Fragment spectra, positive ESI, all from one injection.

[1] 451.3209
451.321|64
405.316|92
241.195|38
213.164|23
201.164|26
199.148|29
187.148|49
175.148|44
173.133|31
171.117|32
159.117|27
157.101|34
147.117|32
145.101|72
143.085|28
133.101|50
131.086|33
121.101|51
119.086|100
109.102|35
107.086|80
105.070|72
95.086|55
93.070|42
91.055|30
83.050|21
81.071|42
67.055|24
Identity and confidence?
Ion formula C30H43O3+; adduct and structure open. Estimated probability 1.00. Energy setting: 27.5.
Annotated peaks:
67.055 = C5H7+
81.071 = C6H9+
83.050 = C5H7O+
91.055 = C7H7+
93.070 = C7H9+
95.086 = C7H11+
105.070 = C8H9+
107.086 = C8H11+
109.102 = C8H13+
119.086 = C9H11+
121.101 = C9H13+
131.086 = C10H11+
133.101 = C10H13+
143.085 = C11H11+
145.101 = C11H13+
147.117 = C11H15+
157.101 = C12H13+
159.117 = C12H15+
171.117 = C13H15+
173.133 = C13H17+
175.148 = C13H19+
187.148 = C14H19+
199.148 = C15H19+
201.164 = C15H21+
213.164 = C16H21+
241.195 = C18H25+
405.316 = C29H41O+ loss of CH2O2
451.321 = precursor

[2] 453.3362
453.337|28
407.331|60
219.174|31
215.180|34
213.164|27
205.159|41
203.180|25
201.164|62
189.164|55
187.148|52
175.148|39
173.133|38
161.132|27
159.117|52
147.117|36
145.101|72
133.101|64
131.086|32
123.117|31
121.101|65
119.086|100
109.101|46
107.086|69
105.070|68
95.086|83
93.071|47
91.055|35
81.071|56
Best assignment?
Ion formula C30H45O3+; adduct and structure open. Likely class: Prenol lipids. Estimated probability 1.00. Energy setting: 27.5.
Annotated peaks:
81.071 = C6H9+
91.055 = C7H7+
93.071 = C7H9+
95.086 = C7H11+
105.070 = C8H9+
107.086 = C8H11+
109.101 = C8H13+
119.086 = C9H11+
121.101 = C9H13+
123.117 = C9H15+
131.086 = C10H11+
133.101 = C10H13+
145.101 = C11H13+
147.117 = C11H15+
159.117 = C12H15+
161.132 = C12H17+
173.133 = C13H17+
175.148 = C13H19+
187.148 = C14H19+
189.164 = C14H21+
201.164 = C15H21+
203.180 = C15H23+
205.159 = C14H21O+
213.164 = C16H21+
215.180 = C16H23+
219.174 = C15H23O+
407.331 = C29H43O+ loss of CH2O2
453.337 = precursor

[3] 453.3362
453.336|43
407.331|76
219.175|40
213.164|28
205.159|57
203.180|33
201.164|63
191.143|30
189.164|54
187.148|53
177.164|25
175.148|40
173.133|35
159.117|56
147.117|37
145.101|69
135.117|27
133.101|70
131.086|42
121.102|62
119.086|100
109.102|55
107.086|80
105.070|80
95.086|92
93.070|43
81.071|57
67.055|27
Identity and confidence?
Ion formula C30H45O3+; adduct and structure open. Likely class: Prenol lipids. Estimated probability 1.00. Energy setting: 27.5.
Annotated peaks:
67.055 = C5H7+
81.071 = C6H9+
93.070 = C7H9+
95.086 = C7H11+
105.070 = C8H9+
107.086 = C8H11+
109.102 = C8H13+
119.086 = C9H11+
121.102 = C9H13+
131.086 = C10H11+
133.101 = C10H13+
135.117 = C10H15+
145.101 = C11H13+
147.117 = C11H15+
159.117 = C12H15+
173.133 = C13H17+
175.148 = C13H19+
177.164 = C13H21+
187.148 = C14H19+
189.164 = C14H21+
191.143 = C13H19O+
201.164 = C15H21+
203.180 = C15H23+
205.159 = C14H21O+
213.164 = C16H21+
219.175 = C15H23O+
407.331 = C29H43O+ loss of CH2O2
453.336 = precursor

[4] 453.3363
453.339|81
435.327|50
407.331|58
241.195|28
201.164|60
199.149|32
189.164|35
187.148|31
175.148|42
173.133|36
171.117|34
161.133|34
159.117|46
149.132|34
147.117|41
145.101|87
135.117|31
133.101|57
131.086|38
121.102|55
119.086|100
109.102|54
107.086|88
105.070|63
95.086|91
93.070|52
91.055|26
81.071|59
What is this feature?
Ion formula C30H45O3+; adduct and structure open. Likely class: Prenol lipids. Estimated probability 1.00. Energy setting: 27.5.
Annotated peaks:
81.071 = C6H9+
91.055 = C7H7+
93.070 = C7H9+
95.086 = C7H11+
105.070 = C8H9+
107.086 = C8H11+
109.102 = C8H13+
119.086 = C9H11+
121.102 = C9H13+
131.086 = C10H11+
133.101 = C10H13+
135.117 = C10H15+
145.101 = C11H13+
147.117 = C11H15+
149.132 = C11H17+
159.117 = C12H15+
161.133 = C12H17+
171.117 = C13H15+
173.133 = C13H17+
175.148 = C13H19+
187.148 = C14H19+
189.164 = C14H21+
199.149 = C15H19+
201.164 = C15H21+
241.195 = C18H25+
407.331 = C29H43O+ loss of CH2O2
435.327 = C30H43O2+ loss of H2O
453.339 = precursor

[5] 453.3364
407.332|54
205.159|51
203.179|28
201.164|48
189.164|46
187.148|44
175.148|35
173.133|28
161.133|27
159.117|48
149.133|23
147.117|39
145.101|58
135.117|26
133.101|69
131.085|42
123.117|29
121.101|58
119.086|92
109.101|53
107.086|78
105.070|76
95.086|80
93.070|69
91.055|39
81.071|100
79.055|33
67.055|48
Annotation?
Ion formula C30H45O3+; adduct and structure open. Likely class: Prenol lipids. Estimated probability 1.00. Energy setting: 27.5.
Annotated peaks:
67.055 = C5H7+
79.055 = C6H7+
81.071 = C6H9+
91.055 = C7H7+
93.070 = C7H9+
95.086 = C7H11+
105.070 = C8H9+
107.086 = C8H11+
109.101 = C8H13+
119.086 = C9H11+
121.101 = C9H13+
123.117 = C9H15+
131.085 = C10H11+
133.101 = C10H13+
135.117 = C10H15+
145.101 = C11H13+
147.117 = C11H15+
149.133 = C11H17+
159.117 = C12H15+
161.133 = C12H17+
173.133 = C13H17+
175.148 = C13H19+
187.148 = C14H19+
189.164 = C14H21+
201.164 = C15H21+
203.179 = C15H23+
205.159 = C14H21O+
407.332 = C29H43O+ loss of CH2O2

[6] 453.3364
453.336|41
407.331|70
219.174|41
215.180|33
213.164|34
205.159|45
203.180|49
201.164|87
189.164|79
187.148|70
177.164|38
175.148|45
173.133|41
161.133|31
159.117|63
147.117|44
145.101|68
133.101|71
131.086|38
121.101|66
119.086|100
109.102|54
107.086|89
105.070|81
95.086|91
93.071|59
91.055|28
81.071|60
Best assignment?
Ion formula C30H45O3+; adduct and structure open. Likely class: Prenol lipids. Estimated probability 1.00. Energy setting: 27.5.
Annotated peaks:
81.071 = C6H9+
91.055 = C7H7+
93.071 = C7H9+
95.086 = C7H11+
105.070 = C8H9+
107.086 = C8H11+
109.102 = C8H13+
119.086 = C9H11+
121.101 = C9H13+
131.086 = C10H11+
133.101 = C10H13+
145.101 = C11H13+
147.117 = C11H15+
159.117 = C12H15+
161.133 = C12H17+
173.133 = C13H17+
175.148 = C13H19+
177.164 = C13H21+
187.148 = C14H19+
189.164 = C14H21+
201.164 = C15H21+
203.180 = C15H23+
205.159 = C14H21O+
213.164 = C16H21+
215.180 = C16H23+
219.174 = C15H23O+
407.331 = C29H43O+ loss of CH2O2
453.336 = precursor

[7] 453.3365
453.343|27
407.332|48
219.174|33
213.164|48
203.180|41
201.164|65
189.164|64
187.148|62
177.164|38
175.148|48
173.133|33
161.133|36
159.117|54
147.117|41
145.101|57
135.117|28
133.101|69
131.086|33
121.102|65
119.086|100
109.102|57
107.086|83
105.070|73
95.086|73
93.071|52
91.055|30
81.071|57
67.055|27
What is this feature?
Ion formula C30H45O3+; adduct and structure open. Likely class: Prenol lipids. Estimated probability 1.00. Energy setting: 27.5.
Annotated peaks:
67.055 = C5H7+
81.071 = C6H9+
91.055 = C7H7+
93.071 = C7H9+
95.086 = C7H11+
105.070 = C8H9+
107.086 = C8H11+
109.102 = C8H13+
119.086 = C9H11+
121.102 = C9H13+
131.086 = C10H11+
133.101 = C10H13+
135.117 = C10H15+
145.101 = C11H13+
147.117 = C11H15+
159.117 = C12H15+
161.133 = C12H17+
173.133 = C13H17+
175.148 = C13H19+
177.164 = C13H21+
187.148 = C14H19+
189.164 = C14H21+
201.164 = C15H21+
203.180 = C15H23+
213.164 = C16H21+
219.174 = C15H23O+
407.332 = C29H43O+ loss of CH2O2

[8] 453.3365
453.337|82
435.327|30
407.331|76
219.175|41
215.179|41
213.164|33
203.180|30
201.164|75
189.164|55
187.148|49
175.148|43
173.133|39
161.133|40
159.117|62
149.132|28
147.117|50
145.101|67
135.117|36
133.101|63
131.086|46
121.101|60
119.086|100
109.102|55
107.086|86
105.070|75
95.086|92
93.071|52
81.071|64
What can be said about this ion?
Ion formula C30H45O3+; adduct and structure open. Likely class: Prenol lipids. Estimated probability 1.00. Energy setting: 27.5.
Annotated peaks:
81.071 = C6H9+
93.071 = C7H9+
95.086 = C7H11+
105.070 = C8H9+
107.086 = C8H11+
109.102 = C8H13+
119.086 = C9H11+
121.101 = C9H13+
131.086 = C10H11+
133.101 = C10H13+
135.117 = C10H15+
145.101 = C11H13+
147.117 = C11H15+
149.132 = C11H17+
159.117 = C12H15+
161.133 = C12H17+
173.133 = C13H17+
175.148 = C13H19+
187.148 = C14H19+
189.164 = C14H21+
201.164 = C15H21+
203.180 = C15H23+
213.164 = C16H21+
215.179 = C16H23+
219.175 = C15H23O+
407.331 = C29H43O+ loss of CH2O2
435.327 = C30H43O2+ loss of H2O
453.337 = precursor

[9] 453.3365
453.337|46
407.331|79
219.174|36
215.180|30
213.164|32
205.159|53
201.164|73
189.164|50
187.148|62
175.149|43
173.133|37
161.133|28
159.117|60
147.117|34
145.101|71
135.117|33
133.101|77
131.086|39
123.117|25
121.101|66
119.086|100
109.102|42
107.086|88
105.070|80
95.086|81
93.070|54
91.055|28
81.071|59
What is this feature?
Ion formula C30H45O3+; adduct and structure open. Estimated probability 1.00. Energy setting: 27.5.
Annotated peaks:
81.071 = C6H9+
91.055 = C7H7+
93.070 = C7H9+
95.086 = C7H11+
105.070 = C8H9+
107.086 = C8H11+
109.102 = C8H13+
119.086 = C9H11+
121.101 = C9H13+
123.117 = C9H15+
131.086 = C10H11+
133.101 = C10H13+
135.117 = C10H15+
145.101 = C11H13+
147.117 = C11H15+
159.117 = C12H15+
161.133 = C12H17+
173.133 = C13H17+
175.149 = C13H19+
187.148 = C14H19+
189.164 = C14H21+
201.164 = C15H21+
205.159 = C14H21O+
213.164 = C16H21+
215.180 = C16H23+
219.174 = C15H23O+
407.331 = C29H43O+ loss of CH2O2
453.337 = precursor

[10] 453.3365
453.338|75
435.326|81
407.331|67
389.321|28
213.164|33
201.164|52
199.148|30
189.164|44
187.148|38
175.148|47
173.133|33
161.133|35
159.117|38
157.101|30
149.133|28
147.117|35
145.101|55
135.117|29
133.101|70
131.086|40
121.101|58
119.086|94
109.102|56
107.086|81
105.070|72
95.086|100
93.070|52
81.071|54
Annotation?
Ion formula C30H45O3+; adduct and structure open. Likely class: Prenol lipids. Estimated probability 1.00. Energy setting: 27.5.
Annotated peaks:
81.071 = C6H9+
93.070 = C7H9+
95.086 = C7H11+
105.070 = C8H9+
107.086 = C8H11+
109.102 = C8H13+
119.086 = C9H11+
121.101 = C9H13+
131.086 = C10H11+
133.101 = C10H13+
135.117 = C10H15+
145.101 = C11H13+
147.117 = C11H15+
149.133 = C11H17+
157.101 = C12H13+
159.117 = C12H15+
161.133 = C12H17+
173.133 = C13H17+
175.148 = C13H19+
187.148 = C14H19+
189.164 = C14H21+
199.148 = C15H19+
201.164 = C15H21+
213.164 = C16H21+
389.321 = C29H41+ loss of CH2O2 + H2O
407.331 = C29H43O+ loss of CH2O2
435.326 = C30H43O2+ loss of H2O
453.338 = precursor

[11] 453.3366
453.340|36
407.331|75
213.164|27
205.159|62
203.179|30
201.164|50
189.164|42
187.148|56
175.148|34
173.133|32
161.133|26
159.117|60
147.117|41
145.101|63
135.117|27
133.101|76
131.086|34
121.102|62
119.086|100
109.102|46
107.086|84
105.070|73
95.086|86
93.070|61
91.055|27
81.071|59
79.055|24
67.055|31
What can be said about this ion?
Ion formula C30H45O3+; adduct and structure open. Likely class: Prenol lipids. Estimated probability 1.00. Energy setting: 27.5.
Annotated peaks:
67.055 = C5H7+
79.055 = C6H7+
81.071 = C6H9+
91.055 = C7H7+
93.070 = C7H9+
95.086 = C7H11+
105.070 = C8H9+
107.086 = C8H11+
109.102 = C8H13+
119.086 = C9H11+
121.102 = C9H13+
131.086 = C10H11+
133.101 = C10H13+
135.117 = C10H15+
145.101 = C11H13+
147.117 = C11H15+
159.117 = C12H15+
161.133 = C12H17+
173.133 = C13H17+
175.148 = C13H19+
187.148 = C14H19+
189.164 = C14H21+
201.164 = C15H21+
203.179 = C15H23+
205.159 = C14H21O+
213.164 = C16H21+
407.331 = C29H43O+ loss of CH2O2
453.340 = precursor

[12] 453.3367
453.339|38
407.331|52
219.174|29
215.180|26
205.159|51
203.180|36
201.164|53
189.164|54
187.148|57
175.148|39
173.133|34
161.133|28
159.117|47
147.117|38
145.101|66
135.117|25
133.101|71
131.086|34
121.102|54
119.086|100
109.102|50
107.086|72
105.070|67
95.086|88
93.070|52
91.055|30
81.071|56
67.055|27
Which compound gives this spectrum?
Ion formula C30H45O3+; adduct and structure open. Likely class: Prenol lipids. Estimated probability 1.00. Energy setting: 27.5.
Annotated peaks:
67.055 = C5H7+
81.071 = C6H9+
91.055 = C7H7+
93.070 = C7H9+
95.086 = C7H11+
105.070 = C8H9+
107.086 = C8H11+
109.102 = C8H13+
119.086 = C9H11+
121.102 = C9H13+
131.086 = C10H11+
133.101 = C10H13+
135.117 = C10H15+
145.101 = C11H13+
147.117 = C11H15+
159.117 = C12H15+
161.133 = C12H17+
173.133 = C13H17+
175.148 = C13H19+
187.148 = C14H19+
189.164 = C14H21+
201.164 = C15H21+
203.180 = C15H23+
205.159 = C14H21O+
215.180 = C16H23+
219.174 = C15H23O+
407.331 = C29H43O+ loss of CH2O2
453.339 = precursor

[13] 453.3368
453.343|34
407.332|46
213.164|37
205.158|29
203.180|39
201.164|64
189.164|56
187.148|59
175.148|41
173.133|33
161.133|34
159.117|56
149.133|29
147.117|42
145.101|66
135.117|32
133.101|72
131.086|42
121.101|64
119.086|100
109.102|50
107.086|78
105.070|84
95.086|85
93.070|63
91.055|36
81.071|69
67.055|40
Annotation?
Ion formula C30H45O3+; adduct and structure open. Likely class: Prenol lipids. Estimated probability 1.00. Energy setting: 27.5.
Annotated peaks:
67.055 = C5H7+
81.071 = C6H9+
91.055 = C7H7+
93.070 = C7H9+
95.086 = C7H11+
105.070 = C8H9+
107.086 = C8H11+
109.102 = C8H13+
119.086 = C9H11+
121.101 = C9H13+
131.086 = C10H11+
133.101 = C10H13+
135.117 = C10H15+
145.101 = C11H13+
147.117 = C11H15+
149.133 = C11H17+
159.117 = C12H15+
161.133 = C12H17+
173.133 = C13H17+
175.148 = C13H19+
187.148 = C14H19+
189.164 = C14H21+
201.164 = C15H21+
203.180 = C15H23+
205.158 = C14H21O+
213.164 = C16H21+
407.332 = C29H43O+ loss of CH2O2

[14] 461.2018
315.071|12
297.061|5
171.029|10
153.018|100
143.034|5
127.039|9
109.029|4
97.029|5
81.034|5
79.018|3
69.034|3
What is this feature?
C21H33O11+; most likely C21H32O11 as [M+H]+. No structure assigned. Estimated probability 0.96. Energy setting: 27.5.
Annotated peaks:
81.034 = C5H5O+
97.029 = C5H5O2+
109.029 = C6H5O2+
127.039 = C6H7O3+
143.034 = C6H7O4+
153.018 = C7H5O4+
171.029 = C7H7O5+
315.071 = C13H15O9+

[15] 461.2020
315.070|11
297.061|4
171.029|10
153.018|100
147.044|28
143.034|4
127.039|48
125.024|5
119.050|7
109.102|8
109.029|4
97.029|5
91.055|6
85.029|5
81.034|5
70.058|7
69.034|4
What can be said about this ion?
C21H33O11+; most likely C21H32O11 as [M+H]+. No structure assigned. Estimated probability 0.95. Energy setting: 27.5.
Annotated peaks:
69.034 = C4H5O+
81.034 = C5H5O+
85.029 = C4H5O2+
91.055 = C7H7+
97.029 = C5H5O2+
109.102 = C8H13+
119.050 = C8H7O+
125.024 = C6H5O3+
127.039 = C6H7O3+
143.034 = C6H7O4+
147.044 = C9H7O2+
153.018 = C7H5O4+
171.029 = C7H7O5+

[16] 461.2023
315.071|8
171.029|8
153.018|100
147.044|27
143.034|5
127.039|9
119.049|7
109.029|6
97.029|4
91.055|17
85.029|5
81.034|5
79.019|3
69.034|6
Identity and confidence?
C21H33O11+; most likely C21H32O11 as [M+H]+. No structure assigned. Estimated probability 0.95. Energy setting: 27.5.
Annotated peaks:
69.034 = C4H5O+
81.034 = C5H5O+
85.029 = C4H5O2+
91.055 = C7H7+
109.029 = C6H5O2+
119.049 = C8H7O+
127.039 = C6H7O3+
143.034 = C6H7O4+
147.044 = C9H7O2+
153.018 = C7H5O4+
171.029 = C7H7O5+
315.071 = C13H15O9+

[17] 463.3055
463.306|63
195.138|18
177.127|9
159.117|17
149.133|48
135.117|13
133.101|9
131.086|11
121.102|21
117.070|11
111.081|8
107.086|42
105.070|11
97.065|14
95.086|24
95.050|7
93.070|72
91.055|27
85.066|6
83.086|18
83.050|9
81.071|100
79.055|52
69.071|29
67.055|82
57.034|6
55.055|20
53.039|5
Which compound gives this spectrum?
Ion formula C27H43O6+; adduct and structure open. Estimated probability 0.95. Energy setting: 27.5.
Annotated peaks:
53.039 = C4H5+
55.055 = C4H7+
57.034 = C3H5O+
67.055 = C5H7+
69.071 = C5H9+
79.055 = C6H7+
81.071 = C6H9+
83.050 = C5H7O+
83.086 = C6H11+
85.066 = C5H9O+
91.055 = C7H7+
93.070 = C7H9+
95.050 = C6H7O+
95.086 = C7H11+
97.065 = C6H9O+
105.070 = C8H9+
107.086 = C8H11+
111.081 = C7H11O+
117.070 = C9H9+
121.102 = C9H13+
131.086 = C10H11+
133.101 = C10H13+
135.117 = C10H15+
149.133 = C11H17+
159.117 = C12H15+
177.127 = C12H17O+
195.138 = C12H19O2+
463.306 = precursor

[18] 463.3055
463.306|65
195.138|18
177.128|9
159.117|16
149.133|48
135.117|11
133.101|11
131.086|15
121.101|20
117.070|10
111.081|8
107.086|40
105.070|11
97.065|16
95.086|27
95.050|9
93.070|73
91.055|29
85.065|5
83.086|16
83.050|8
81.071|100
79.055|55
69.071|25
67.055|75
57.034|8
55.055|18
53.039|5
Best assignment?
Ion formula C27H43O6+; adduct and structure open. Estimated probability 0.95. Energy setting: 27.5.
Annotated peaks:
53.039 = C4H5+
55.055 = C4H7+
57.034 = C3H5O+
67.055 = C5H7+
69.071 = C5H9+
79.055 = C6H7+
81.071 = C6H9+
83.050 = C5H7O+
83.086 = C6H11+
85.065 = C5H9O+
91.055 = C7H7+
93.070 = C7H9+
95.050 = C6H7O+
95.086 = C7H11+
97.065 = C6H9O+
105.070 = C8H9+
107.086 = C8H11+
111.081 = C7H11O+
117.070 = C9H9+
121.101 = C9H13+
131.086 = C10H11+
133.101 = C10H13+
135.117 = C10H15+
149.133 = C11H17+
159.117 = C12H15+
177.128 = C12H17O+
195.138 = C12H19O2+
463.306 = precursor

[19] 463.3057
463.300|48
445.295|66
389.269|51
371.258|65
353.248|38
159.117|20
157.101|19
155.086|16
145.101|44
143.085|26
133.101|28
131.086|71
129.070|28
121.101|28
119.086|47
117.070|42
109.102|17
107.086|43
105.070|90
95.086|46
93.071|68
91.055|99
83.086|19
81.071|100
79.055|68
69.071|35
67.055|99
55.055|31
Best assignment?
Ion formula C27H43O6+; adduct and structure open. Estimated probability 0.93. Energy setting: 27.5.
Annotated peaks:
55.055 = C4H7+
67.055 = C5H7+
69.071 = C5H9+
79.055 = C6H7+
81.071 = C6H9+
83.086 = C6H11+
91.055 = C7H7+
93.071 = C7H9+
95.086 = C7H11+
105.070 = C8H9+
107.086 = C8H11+
109.102 = C8H13+
117.070 = C9H9+
119.086 = C9H11+
121.101 = C9H13+
129.070 = C10H9+
131.086 = C10H11+
133.101 = C10H13+
143.085 = C11H11+
145.101 = C11H13+
155.086 = C12H11+
157.101 = C12H13+
159.117 = C12H15+
353.248 = C24H33O2+
371.258 = C24H35O3+ loss of C3H8O3
389.269 = C24H37O4+ loss of C3H6O2
445.295 = C27H41O5+ loss of H2O

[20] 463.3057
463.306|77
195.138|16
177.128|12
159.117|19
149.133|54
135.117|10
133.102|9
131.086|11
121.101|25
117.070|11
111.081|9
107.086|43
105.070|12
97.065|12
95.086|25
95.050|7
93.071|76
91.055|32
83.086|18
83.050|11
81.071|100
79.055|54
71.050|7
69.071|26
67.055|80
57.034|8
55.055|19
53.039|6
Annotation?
Ion formula C27H43O6+; adduct and structure open. Estimated probability 0.95. Energy setting: 27.5.
Annotated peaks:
53.039 = C4H5+
55.055 = C4H7+
57.034 = C3H5O+
67.055 = C5H7+
69.071 = C5H9+
71.050 = C4H7O+
79.055 = C6H7+
81.071 = C6H9+
83.050 = C5H7O+
83.086 = C6H11+
91.055 = C7H7+
93.071 = C7H9+
95.050 = C6H7O+
95.086 = C7H11+
97.065 = C6H9O+
105.070 = C8H9+
107.086 = C8H11+
111.081 = C7H11O+
117.070 = C9H9+
121.101 = C9H13+
131.086 = C10H11+
133.102 = C10H13+
135.117 = C10H15+
149.133 = C11H17+
159.117 = C12H15+
177.128 = C12H17O+
195.138 = C12H19O2+
463.306 = precursor

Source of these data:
Source given for the study: Punica granatum
Mass spectrometer: Q Exactive
Study: Reference metabolome of Punica granatum, several tissues, redundant spectra removed
